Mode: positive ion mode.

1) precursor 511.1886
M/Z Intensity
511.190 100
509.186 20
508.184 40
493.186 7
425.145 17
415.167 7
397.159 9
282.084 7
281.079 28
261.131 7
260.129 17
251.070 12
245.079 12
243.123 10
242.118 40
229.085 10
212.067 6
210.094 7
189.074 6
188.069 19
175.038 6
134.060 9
No annotation. RT = 2.5 min

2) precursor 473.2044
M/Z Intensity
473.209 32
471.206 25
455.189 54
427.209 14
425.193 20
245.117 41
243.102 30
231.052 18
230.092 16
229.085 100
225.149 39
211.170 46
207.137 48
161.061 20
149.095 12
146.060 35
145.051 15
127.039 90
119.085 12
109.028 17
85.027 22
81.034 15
Likely formula C22H32O11 ([M+H]+, ion C22H33O11+). Confidence 0.90. RT = 2.6 min

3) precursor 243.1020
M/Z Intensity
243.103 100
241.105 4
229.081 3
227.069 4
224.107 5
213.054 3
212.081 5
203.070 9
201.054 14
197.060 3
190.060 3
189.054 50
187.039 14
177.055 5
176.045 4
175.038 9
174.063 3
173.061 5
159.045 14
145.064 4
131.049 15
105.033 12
Ion formula C15H15O3+; adduct and structure open. Class: Coumarins and derivatives. Confidence 1.00. RT = 2.7 min

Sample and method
Organism or sample type: Citrus sinensis
MS platform: maXis 4G
Preparation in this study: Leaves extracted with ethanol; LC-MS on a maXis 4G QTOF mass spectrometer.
Extract: ethanol
Method: maXis 4G LC-MS
Material: leaf
Study: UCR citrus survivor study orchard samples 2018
